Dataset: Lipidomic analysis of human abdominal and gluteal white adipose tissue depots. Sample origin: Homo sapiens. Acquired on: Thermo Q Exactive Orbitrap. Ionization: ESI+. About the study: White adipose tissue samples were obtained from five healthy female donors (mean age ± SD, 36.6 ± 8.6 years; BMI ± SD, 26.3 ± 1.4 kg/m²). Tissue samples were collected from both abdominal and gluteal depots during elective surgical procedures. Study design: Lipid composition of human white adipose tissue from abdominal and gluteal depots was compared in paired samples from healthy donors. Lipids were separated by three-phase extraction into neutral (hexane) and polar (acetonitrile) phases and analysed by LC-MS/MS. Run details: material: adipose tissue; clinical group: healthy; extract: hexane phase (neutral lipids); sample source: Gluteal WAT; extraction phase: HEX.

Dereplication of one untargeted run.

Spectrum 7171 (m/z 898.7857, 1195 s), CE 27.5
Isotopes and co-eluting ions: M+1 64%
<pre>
95.0861(1.000) C7H11+,
81.0706(0.943) C6H9+,
599.5043(0.826) C39H67O4+,
601.5199(0.796) C39H69O4+,
109.1017(0.570) C8H13+,
67.0550(0.559) C5H7+,
121.1016(0.539),
83.0862(0.447) C6H11+,
135.1171(0.443),
603.5356(0.397) C39H71O4+,
69.0706(0.377) C5H9+,
93.0705(0.371) C7H9+,
123.1172(0.341),
97.1017(0.323) C7H13+,
107.0860(0.292) C8H11+,
149.1327(0.273),
265.2529(0.251) C18H33O+,
575.5043(0.233) C37H67O4+
</pre>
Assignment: triacylglycerol; TG 54:5; C57H100O6; [M+NH4]+.

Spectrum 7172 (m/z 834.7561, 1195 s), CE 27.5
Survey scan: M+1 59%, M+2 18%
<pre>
535.4730(1.000) C34H63O4+,
95.0861(0.912) C7H11+,
81.0706(0.711) C6H9+,
575.5042(0.607) C37H67O4+,
563.5043(0.570) C36H67O4+,
83.0862(0.553) C6H11+,
109.1017(0.536) C8H13+,
69.0706(0.467) C5H9+,
97.1017(0.441) C7H13+,
71.0863(0.410) C5H11+,
67.0550(0.356) C5H7+,
121.1016(0.350),
561.4885(0.347) C36H65O4+,
123.1172(0.332),
549.4886(0.330) C35H65O4+,
537.4886(0.325) C34H65O4+,
135.1171(0.322),
111.1173(0.284) C8H15+
</pre>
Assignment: Lipid: TG 49:2 (C52H96O6, [M+NH4]+).

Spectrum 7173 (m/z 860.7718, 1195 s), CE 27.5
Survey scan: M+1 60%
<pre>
561.4886(1.000) C36H65O4+,
589.5199(0.617) C38H69O4+,
575.5042(0.586) C37H67O4+,
95.0861(0.576) C7H11+,
81.0706(0.542) C6H9+,
83.0862(0.437) C6H11+,
121.1015(0.412),
135.1171(0.395),
109.1016(0.365) C8H13+,
97.1017(0.360) C7H13+,
69.0707(0.358) C5H9+,
67.0551(0.293) C5H7+,
563.5043(0.258) C36H67O4+,
123.1171(0.233),
111.1173(0.206) C8H15+,
265.2529(0.204) C18H33O+,
149.1327(0.186),
237.2216(0.152) C16H29O+
</pre>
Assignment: Lipid: TG 51:3 (C54H98O6, [M+NH4]+).

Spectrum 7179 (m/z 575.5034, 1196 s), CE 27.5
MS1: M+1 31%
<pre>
95.0861(1.000) C7H11+,
81.0705(0.914) C6H9+,
67.0550(0.579) C5H7+,
83.0862(0.562) C6H11+,
109.1016(0.530) C8H13+,
57.0708(0.430) C4H9+,
69.0707(0.429) C5H9+,
71.0863(0.396) C5H11+,
575.5040(0.377) C37H67O4+ (precursor),
97.1017(0.375) C7H13+,
121.1015(0.339),
123.1172(0.290),
85.1018(0.275) C6H13+,
135.1171(0.269),
93.0705(0.188) C7H9+,
107.0860(0.154) C8H11+,
111.1173(0.131) C8H15+,
149.1327(0.130)
</pre>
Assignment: Ion formula C37H67O4+; adduct and structure open. Class: Glycerolipids.

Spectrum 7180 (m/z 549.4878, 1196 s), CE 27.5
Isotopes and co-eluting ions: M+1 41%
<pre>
95.0861(1.000) C7H11+,
81.0705(0.774) C6H9+,
57.0708(0.768) C4H9+,
71.0863(0.680) C5H11+,
83.0862(0.672) C6H11+,
109.1016(0.570) C8H13+,
69.0707(0.536) C5H9+,
549.4883(0.517) C35H65O4+ (precursor),
85.1018(0.476) C6H13+,
97.1017(0.469) C7H13+,
67.0550(0.401) C5H7+,
121.1015(0.373),
135.1171(0.311),
123.1172(0.297),
111.1172(0.217) C8H15+,
137.1327(0.167),
149.1327(0.130),
55.0551(0.129) C4H7+
</pre>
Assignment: Ion C35H65O4+, likely [M+H-H2O]+ of C35H66O5; structure open.

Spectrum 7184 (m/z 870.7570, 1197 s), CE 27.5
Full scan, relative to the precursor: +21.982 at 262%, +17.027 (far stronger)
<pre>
95.0861(1.000) C7H11+,
81.0706(0.838) C6H9+,
109.1017(0.555) C8H13+,
67.0550(0.525) C5H7+,
83.0862(0.471) C6H11+,
121.1016(0.400),
71.0863(0.366) C5H11+,
69.0707(0.365) C5H9+,
97.1017(0.353) C7H13+,
135.1171(0.338),
123.1172(0.316),
573.4888(0.228) C37H65O4+,
85.1018(0.228) C6H13+,
93.0705(0.220) C7H9+,
870.7646(0.219) C55H100NO6+ (precursor),
107.0860(0.215) C8H11+,
523.4736(0.190) C33H63O4+,
133.1014(0.184) C10H13+
</pre>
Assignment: Ion C55H100NO6+, likely [M+NH4]+ of C55H96O6; structure open. Class: Glycerolipids.

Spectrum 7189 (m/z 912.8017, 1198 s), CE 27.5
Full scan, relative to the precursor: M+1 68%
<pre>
615.5358(1.000) C40H71O4+,
95.0861(0.863) C7H11+,
81.0706(0.843) C6H9+,
109.1017(0.521) C8H13+,
67.0550(0.506) C5H7+,
599.5043(0.459) C39H67O4+,
121.1016(0.375),
83.0862(0.358) C6H11+,
123.1172(0.339),
135.1171(0.313),
69.0706(0.303) C5H9+,
97.1018(0.293) C7H13+,
263.2373(0.216) C18H31O+,
93.0705(0.210) C7H9+,
107.0860(0.204) C8H11+,
149.1327(0.198),
613.5196(0.176),
137.1327(0.165)
</pre>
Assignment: Lipid: TG 55:5 (C58H102O6, [M+NH4]+).

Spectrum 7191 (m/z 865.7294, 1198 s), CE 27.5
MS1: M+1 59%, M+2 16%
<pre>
865.7266(1.000) C54H98NaO6+ (precursor),
583.4706(0.164) C36H64NaO4+,
561.4887(0.125),
95.0861(0.095) C7H11+,
611.5017(0.091) C38H68NaO4+,
597.4861(0.082) C37H66NaO4+,
81.0702(0.081) C6H9+,
575.5042(0.075),
589.5201(0.069),
83.0858(0.063) C6H11+,
121.1015(0.059),
109.1016(0.059) C8H13+,
97.1017(0.053) C7H13+,
69.0703(0.052) C5H9+,
135.1171(0.051),
585.4861(0.046) C36H66NaO4+,
67.0547(0.045) C5H7+,
563.5040(0.040)
</pre>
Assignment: Ion C54H98NaO6+, likely [M+Na]+ of C54H98O6; structure open. Class: Glycerolipids.

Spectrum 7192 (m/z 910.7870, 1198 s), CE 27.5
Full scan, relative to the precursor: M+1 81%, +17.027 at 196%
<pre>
95.0861(1.000) C7H11+,
81.0705(0.885) C6H9+,
589.5198(0.649) C38H69O4+,
109.1016(0.598) C8H13+,
67.0550(0.555) C5H7+,
83.0862(0.528) C6H11+,
121.1015(0.497),
119.0859(0.423) C9H11+,
203.1797(0.400) C15H23+,
91.0548(0.392) C7H7+,
97.1017(0.392) C7H13+,
133.1014(0.389) C10H13+,
135.1171(0.374),
131.0858(0.366) C10H11+,
69.0707(0.342) C5H9+,
93.0704(0.336) C7H9+,
123.1172(0.327),
71.0863(0.313) C5H11+
</pre>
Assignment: Tentative composition C58H104NO6+.

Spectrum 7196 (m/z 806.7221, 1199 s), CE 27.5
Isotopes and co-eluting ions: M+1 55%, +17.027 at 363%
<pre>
95.0861(1.000) C7H11+,
521.4575(0.924) C33H61O4+,
81.0706(0.812) C6H9+,
507.4415(0.588) C32H59O4+,
533.4573(0.572) C34H61O4+,
109.1017(0.571) C8H13+,
83.0862(0.501) C6H11+,
563.5042(0.499) C36H67O4+,
97.1017(0.483) C7H13+,
535.4731(0.429) C34H63O4+,
123.1172(0.379),
561.4886(0.368) C36H65O4+,
71.0863(0.340) C5H11+,
589.5200(0.338) C38H69O4+,
137.1327(0.335),
57.0708(0.327) C4H9+,
69.0707(0.292) C5H9+,
121.1016(0.263)
</pre>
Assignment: [M+NH4]+ of TG 47:2, C50H92O6 (rule-based lipid annotation).

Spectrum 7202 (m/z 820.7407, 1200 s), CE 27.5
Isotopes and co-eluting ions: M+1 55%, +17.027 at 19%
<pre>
547.4731(1.000) C35H63O4+,
523.4731(0.939) C33H63O4+,
95.0861(0.826) C7H11+,
81.0706(0.615) C6H9+,
575.5042(0.590) C37H67O4+,
109.1017(0.565) C8H13+,
71.0863(0.477) C5H11+,
57.0708(0.444) C4H9+,
83.0862(0.379) C6H11+,
67.0550(0.346) C5H7+,
85.1018(0.337) C6H13+,
123.1172(0.315),
97.1017(0.288) C7H13+,
549.4888(0.262) C35H65O4+,
69.0707(0.249) C5H9+,
521.4575(0.227) C33H61O4+,
211.2059(0.220) C14H27O+,
121.1016(0.195)
</pre>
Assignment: [M+NH4]+ of TG 48:2, C51H94O6 (rule-based lipid annotation).

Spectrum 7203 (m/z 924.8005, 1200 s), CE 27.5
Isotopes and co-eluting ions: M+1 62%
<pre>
95.0861(1.000) C7H11+,
81.0706(0.903) C6H9+,
67.0550(0.632) C5H7+,
109.1016(0.600) C8H13+,
625.5196(0.589),
121.1015(0.582),
83.0862(0.521) C6H11+,
135.1171(0.493),
69.0707(0.449) C5H9+,
97.1017(0.398) C7H13+,
93.0705(0.395) C7H9+,
603.5355(0.389) C39H71O4+,
107.0860(0.312) C8H11+,
123.1172(0.305),
339.2897(0.277),
265.2528(0.270),
105.0704(0.267) C8H9+,
119.0859(0.266) C9H11+
</pre>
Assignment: triacylglycerol; TG 56:6; C59H102O6; [M+NH4]+.

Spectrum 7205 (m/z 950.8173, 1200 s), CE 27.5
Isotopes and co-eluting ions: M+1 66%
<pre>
81.0705(1.000) C6H9+,
95.0861(0.999) C7H11+,
67.0550(0.632) C5H7+,
601.5198(0.617) C39H69O4+,
651.5353(0.600),
109.1016(0.576) C8H13+,
121.1015(0.559),
83.0862(0.478) C6H11+,
135.1171(0.440),
69.0706(0.406) C5H9+,
93.0705(0.399) C7H9+,
653.5509(0.359),
97.1017(0.338) C7H13+,
133.1014(0.325) C10H13+,
119.0859(0.325) C9H11+,
123.1172(0.321),
91.0548(0.315) C7H7+,
107.0860(0.315) C8H11+
</pre>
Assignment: triacylglycerol; TG 58:7; C61H104O6; [M+NH4]+. Sum composition; the individual chains are not resolved.

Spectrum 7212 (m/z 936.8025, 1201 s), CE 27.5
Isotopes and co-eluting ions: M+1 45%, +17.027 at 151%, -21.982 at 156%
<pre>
95.0861(1.000) C7H11+,
81.0706(0.951) C6H9+,
109.1016(0.589) C8H13+,
67.0551(0.575) C5H7+,
83.0862(0.551) C6H11+,
121.1015(0.495),
591.5356(0.466) C38H71O4+,
589.5200(0.438) C38H69O4+,
97.1017(0.428) C7H13+,
69.0707(0.406) C5H9+,
135.1171(0.391),
91.0548(0.325) C7H7+,
93.0705(0.324) C7H9+,
131.0858(0.322) C10H11+,
123.1172(0.299),
119.0859(0.295) C9H11+,
107.0860(0.254) C8H11+,
133.1014(0.245) C10H13+
</pre>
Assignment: Tentative composition C60H106NO6+.

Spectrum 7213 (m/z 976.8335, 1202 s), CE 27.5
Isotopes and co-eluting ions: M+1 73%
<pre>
95.0861(1.000) C7H11+,
81.0706(0.997) C6H9+,
121.1016(0.533),
109.1017(0.532) C8H13+,
135.1171(0.432),
601.5198(0.420) C39H69O4+,
93.0705(0.406) C7H9+,
83.0862(0.351) C6H11+,
677.5513(0.311) C45H73O4+,
107.0860(0.301) C8H11+,
123.1172(0.286),
69.0706(0.283) C5H9+,
91.0548(0.281) C7H7+,
679.5666(0.271),
97.1017(0.269) C7H13+,
133.1014(0.265) C10H13+,
119.0859(0.252) C9H11+,
105.0704(0.250) C8H9+
</pre>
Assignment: Level 3: TG 60:8 | C63H106O6 | [M+NH4]+.

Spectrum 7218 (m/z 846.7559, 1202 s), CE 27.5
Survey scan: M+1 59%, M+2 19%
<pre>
573.4885(1.000) C37H65O4+,
95.0861(0.715) C7H11+,
81.0705(0.554) C6H9+,
551.5041(0.491) C35H67O4+,
109.1016(0.446) C8H13+,
71.0863(0.409) C5H11+,
549.4885(0.400) C35H65O4+,
83.0862(0.338) C6H11+,
67.0550(0.321) C5H7+,
575.5041(0.288) C37H67O4+,
85.1018(0.283) C6H13+,
123.1172(0.278),
121.1015(0.266),
97.1017(0.258) C7H13+,
135.1170(0.247),
69.0706(0.218) C5H9+,
261.2215(0.203),
547.4727(0.192)
</pre>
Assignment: [M+NH4]+ of TG 50:3, C53H96O6 (rule-based lipid annotation).

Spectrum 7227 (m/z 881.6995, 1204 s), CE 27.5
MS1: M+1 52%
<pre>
95.0861(1.000) C7H11+,
81.0706(0.852) C6H9+,
287.2373(0.658) C20H31O+,
83.0862(0.553) C6H11+,
109.1017(0.553) C8H13+,
121.1016(0.553),
67.0550(0.521) C5H7+,
135.1171(0.479),
813.6947(0.459),
97.1018(0.455) C7H13+,
69.0707(0.434) C5H9+,
599.5046(0.412) C39H67O4+,
71.0863(0.380) C5H11+,
261.2217(0.354) C18H29O+,
123.1172(0.324),
315.2686(0.317) C22H35O+,
339.2895(0.285),
175.1484(0.280) C13H19+
</pre>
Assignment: Tentative composition C54H98KO6+.

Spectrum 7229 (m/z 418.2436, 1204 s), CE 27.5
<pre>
201.1124(1.000) C10H17O4+,
129.0549(0.381) C6H9O3+,
147.0654(0.286) C6H11O4+,
183.1018(0.257) C10H15O3+,
111.0445(0.135) C6H7O2+,
171.1017(0.078) C9H15O3+,
401.2173(0.076),
101.0602(0.068) C5H9O2+,
255.1589(0.067),
329.1593(0.055),
55.0551(0.039),
189.1125(0.034),
261.1699(0.031)
</pre>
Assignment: Ion formula C20H36NO8+; adduct and structure open.

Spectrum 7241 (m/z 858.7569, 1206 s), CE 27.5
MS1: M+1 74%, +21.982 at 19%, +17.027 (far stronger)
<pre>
95.0861(1.000) C7H11+,
81.0706(0.892) C6H9+,
561.4886(0.608) C36H65O4+,
109.1016(0.551) C8H13+,
83.0863(0.501) C6H11+,
67.0551(0.450) C5H7+,
587.5042(0.437) C38H67O4+,
97.1018(0.401) C7H13+,
573.4888(0.400) C37H65O4+,
123.1172(0.387),
537.4886(0.379) C34H65O4+,
121.1016(0.334),
71.0863(0.333) C5H11+,
69.0707(0.329) C5H9+,
137.1328(0.286),
135.1171(0.283),
85.1019(0.250) C6H13+,
93.0705(0.193) C7H9+
</pre>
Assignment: Lipid: TG 51:4 (C54H96O6, [M+NH4]+).

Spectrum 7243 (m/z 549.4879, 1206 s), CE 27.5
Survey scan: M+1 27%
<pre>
95.0861(1.000) C7H11+,
81.0706(0.793) C6H9+,
57.0708(0.702) C4H9+,
71.0863(0.689) C5H11+,
83.0862(0.613) C6H11+,
109.1016(0.568) C8H13+,
549.4886(0.558) C35H65O4+ (precursor),
69.0707(0.553) C5H9+,
97.1017(0.514) C7H13+,
85.1018(0.440) C6H13+,
67.0550(0.431) C5H7+,
121.1015(0.318),
135.1171(0.294),
123.1172(0.280),
111.1173(0.224) C8H15+,
137.1327(0.147),
55.0551(0.138) C4H7+,
149.1327(0.127)
</pre>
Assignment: Ion C35H65O4+, likely [M+H-H2O]+ of C35H66O5; structure open. Class: Glycerolipids.

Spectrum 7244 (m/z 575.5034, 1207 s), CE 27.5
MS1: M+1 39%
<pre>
95.0861(1.000) C7H11+,
81.0706(0.958) C6H9+,
67.0550(0.622) C5H7+,
109.1016(0.563) C8H13+,
83.0862(0.558) C6H11+,
57.0708(0.536) C4H9+,
69.0707(0.469) C5H9+,
71.0863(0.459) C5H11+,
575.5040(0.379) C37H67O4+ (precursor),
97.1017(0.363) C7H13+,
121.1015(0.344),
123.1171(0.318),
85.1018(0.287) C6H13+,
135.1171(0.282),
93.0705(0.168) C7H9+,
107.0860(0.156) C8H11+,
137.1327(0.154),
55.0551(0.152) C4H7+
</pre>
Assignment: Ion formula C37H67O4+; adduct and structure open. Class: Glycerolipids.

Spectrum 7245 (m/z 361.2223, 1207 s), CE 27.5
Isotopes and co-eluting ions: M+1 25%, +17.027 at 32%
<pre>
129.0186(1.000) C5H5O4+,
185.0812(0.438) C9H13O4+,
157.0134(0.077) C6H5O5+,
245.1385(0.069),
189.0759(0.033)
</pre>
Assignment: Putatively Tributyl citrate (C18H32O7, [M+H]+): O(CCCC)C(=O)C(O)(CC(=O)OCCCC)CC(=O)OCCCC. Class: Organic acids and derivatives / Carboxylic acids and derivatives.

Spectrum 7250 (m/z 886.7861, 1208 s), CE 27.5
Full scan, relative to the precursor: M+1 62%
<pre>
95.0861(1.000) C7H11+,
81.0706(0.990) C6H9+,
589.5200(0.920) C38H69O4+,
587.5044(0.840) C38H67O4+,
601.5199(0.727) C39H69O4+,
109.1016(0.605) C8H13+,
67.0551(0.602) C5H7+,
83.0862(0.569) C6H11+,
121.1015(0.531),
135.1171(0.498),
97.1018(0.495) C7H13+,
69.0707(0.433) C5H9+,
123.1172(0.349),
149.1328(0.285),
93.0705(0.260) C7H9+,
107.0860(0.226) C8H11+,
265.2529(0.225) C18H33O+,
111.1173(0.219) C8H15+
</pre>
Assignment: Lipid: TG 53:4 (C56H100O6, [M+NH4]+). Only the total of carbons and double bonds is known.

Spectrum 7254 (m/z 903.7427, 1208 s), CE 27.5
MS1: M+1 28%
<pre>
903.7423(1.000) C57H100NaO6+ (precursor),
95.0861(0.130) C7H11+,
621.4860(0.127),
81.0706(0.123) C6H9+,
599.5032(0.103) C37H68NaO4+,
647.5012(0.084),
623.5019(0.082) C39H68NaO4+,
109.1016(0.081) C8H13+,
625.5186(0.079) C39H70NaO4+,
67.0551(0.075) C5H7+,
83.0862(0.073) C6H11+,
603.5328(0.068),
121.1015(0.060),
69.0707(0.057) C5H9+,
601.5198(0.056),
604.5367(0.054),
97.1017(0.053) C7H13+,
135.1171(0.050)
</pre>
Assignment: Ion C57H100NaO6+, likely [M+Na]+ of C57H100O6; structure open. Class: Glycerolipids.

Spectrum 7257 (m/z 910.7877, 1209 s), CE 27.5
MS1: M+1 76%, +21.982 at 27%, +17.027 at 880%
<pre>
95.0861(1.000) C7H11+,
81.0706(0.877) C6H9+,
563.5043(0.732) C36H67O4+,
109.1017(0.573) C8H13+,
67.0550(0.542) C5H7+,
83.0862(0.528) C6H11+,
121.1016(0.445),
71.0863(0.409) C5H11+,
69.0707(0.405) C5H9+,
97.1017(0.399) C7H13+,
135.1171(0.357),
85.1018(0.303) C6H13+,
93.0705(0.303) C7H9+,
91.0548(0.302) C7H7+,
131.0858(0.290) C10H11+,
591.5358(0.280) C38H71O4+,
119.0859(0.276) C9H11+,
123.1172(0.265)
</pre>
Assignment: triacylglycerol; TG 55:6; C58H100O6; [M+NH4]+.

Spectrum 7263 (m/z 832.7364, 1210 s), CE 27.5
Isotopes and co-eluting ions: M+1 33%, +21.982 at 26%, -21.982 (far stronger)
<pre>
95.0862(1.000) C7H11+,
535.4730(0.912) C34H63O4+,
81.0706(0.833) C6H9+,
547.4733(0.581) C35H63O4+,
587.5043(0.557) C38H67O4+,
109.1017(0.484) C8H13+,
550.5567(0.460) C36H72NO2+,
97.1018(0.415) C7H13+,
83.0862(0.400) C6H11+,
123.1172(0.399),
137.1328(0.365),
67.0551(0.331) C5H7+,
69.0707(0.321) C5H9+,
71.0863(0.282) C5H11+,
284.2953(0.279) C18H38NO+,
121.1016(0.254),
135.1171(0.219),
111.1173(0.209) C8H15+
</pre>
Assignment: Ion formula C52H98NO6+; adduct and structure open. Class: Glycerolipids.

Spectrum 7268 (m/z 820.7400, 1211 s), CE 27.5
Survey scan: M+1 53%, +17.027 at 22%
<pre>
547.4731(1.000) C35H63O4+,
523.4731(1.000) C33H63O4+,
95.0861(0.938) C7H11+,
81.0706(0.715) C6H9+,
575.5043(0.629) C37H67O4+,
109.1016(0.596) C8H13+,
71.0863(0.564) C5H11+,
57.0708(0.542) C4H9+,
83.0862(0.441) C6H11+,
85.1019(0.384) C6H13+,
67.0551(0.378) C5H7+,
123.1172(0.368),
521.4574(0.341) C33H61O4+,
97.1017(0.336) C7H13+,
69.0707(0.333) C5H9+,
549.4888(0.276) C35H65O4+,
121.1016(0.239),
211.2059(0.213) C14H27O+
</pre>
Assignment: triacylglycerol; TG 48:2; C51H94O6; [M+NH4]+.

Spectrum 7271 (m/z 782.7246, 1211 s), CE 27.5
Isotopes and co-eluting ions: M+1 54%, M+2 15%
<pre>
509.4574(1.000) C32H61O4+,
537.4886(0.877) C34H65O4+,
523.4730(0.729) C33H63O4+,
95.0861(0.631) C7H11+,
71.0863(0.537) C5H11+,
57.0708(0.525) C4H9+,
109.1017(0.417) C8H13+,
81.0706(0.386) C6H9+,
85.1018(0.350) C6H13+,
83.0862(0.300) C6H11+,
123.1172(0.257),
97.1017(0.246) C7H13+,
69.0706(0.199) C5H9+,
495.4417(0.174) C31H59O4+,
211.2059(0.166) C14H27O+,
111.1173(0.161) C8H15+,
137.1327(0.145),
67.0550(0.127) C5H7+
</pre>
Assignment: [M+NH4]+ of TG 45:0, C48H92O6 (rule-based lipid annotation).

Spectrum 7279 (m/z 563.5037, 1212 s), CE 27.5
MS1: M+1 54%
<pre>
95.0862(1.000) C7H11+,
81.0706(0.749) C6H9+,
57.0708(0.732) C4H9+,
71.0863(0.695) C5H11+,
83.0862(0.672) C6H11+,
69.0707(0.610) C5H9+,
109.1017(0.562) C8H13+,
563.5043(0.498) C36H67O4+ (precursor),
85.1019(0.469) C6H13+,
97.1018(0.464) C7H13+,
67.0551(0.419) C5H7+,
121.1016(0.302),
135.1171(0.283),
123.1172(0.238),
111.1173(0.210) C8H15+,
55.0551(0.130) C4H7+,
137.1327(0.126),
149.1328(0.119)
</pre>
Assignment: Ion C36H67O4+, likely [M+H-H2O]+ of C36H68O5; structure open. Class: Glycerolipids.
